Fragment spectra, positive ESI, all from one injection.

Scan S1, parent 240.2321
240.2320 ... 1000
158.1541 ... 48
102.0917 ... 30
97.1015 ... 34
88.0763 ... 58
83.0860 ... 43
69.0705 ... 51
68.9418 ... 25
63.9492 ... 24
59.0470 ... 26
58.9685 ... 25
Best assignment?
The ion is C15H30NO+. Energy setting: 30.
Fragment ions: 240.2320 precursor | 158.1541 C9H20NO+ (loss of C6H10) | 102.0917 C5H12NO+ | 97.1015 C7H13+ | 88.0763 C4H10NO+ | 83.0860 C6H11+ | 69.0705 C5H9+

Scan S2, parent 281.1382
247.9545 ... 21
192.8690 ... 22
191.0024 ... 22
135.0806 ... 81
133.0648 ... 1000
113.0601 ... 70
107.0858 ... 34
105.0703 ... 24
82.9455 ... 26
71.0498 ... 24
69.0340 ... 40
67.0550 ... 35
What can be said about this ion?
The ion is C15H21O5+. Energy setting: 30.
Fragment ions: 135.0806 C9H11O+ | 133.0648 C9H9O+ | 113.0601 C6H9O2+

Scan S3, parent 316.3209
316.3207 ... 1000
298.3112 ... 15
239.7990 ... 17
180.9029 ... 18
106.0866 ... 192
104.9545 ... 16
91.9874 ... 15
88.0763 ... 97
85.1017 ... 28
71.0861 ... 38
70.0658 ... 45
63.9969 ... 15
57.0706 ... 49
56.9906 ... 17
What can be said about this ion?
The ion is C19H42NO2+. Energy setting: 30.
Fragment ions: 316.3207 precursor | 298.3112 C19H40NO+ (loss of H2O) | 85.1017 C6H13+ | 71.0861 C5H11+ | 57.0706 C4H9+

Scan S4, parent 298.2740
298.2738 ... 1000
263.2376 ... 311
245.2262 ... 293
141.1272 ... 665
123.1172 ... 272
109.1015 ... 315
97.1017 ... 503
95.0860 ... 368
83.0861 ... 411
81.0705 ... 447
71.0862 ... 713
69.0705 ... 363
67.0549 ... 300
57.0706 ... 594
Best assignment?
The ion is C18H36NO2+. Likely class: Fatty Acyls. Energy setting: 30.
Fragment ions: 298.2738 precursor | 263.2376 C18H31O+ (loss of H2O + NH3) | 245.2262 C18H29+ (loss of 2 H2O + NH3) | 141.1272 C9H17O+ | 123.1172 C9H15+ | 109.1015 C8H13+ | 97.1017 C7H13+ | 95.0860 C7H11+ | 83.0861 C6H11+ | 81.0705 C6H9+ | 71.0862 C5H11+ | 69.0705 C5H9+ | 67.0549 C5H7+ | 57.0706 C4H9+

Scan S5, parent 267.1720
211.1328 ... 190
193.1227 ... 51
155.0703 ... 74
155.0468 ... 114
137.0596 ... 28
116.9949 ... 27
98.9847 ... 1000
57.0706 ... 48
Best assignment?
[M+H]+ of C12H27O4P: Tributyl phosphate, CCCCOP(=O)(OCCCC)OCCCC. Likely class: Organic phosphoric acids and derivatives. Energy setting: 30.
Fragment ions: 155.0468 C4H12O4P+ | 98.9847 H4O4P+ | 57.0706 C4H9+ (*CCCC)
Structure candidates for C12H27O4P [M+H]+, most likely first: Tributyl phosphate, CCCCOP(=O)(OCCCC)OCCCC: 0.90 | something else: 0.10
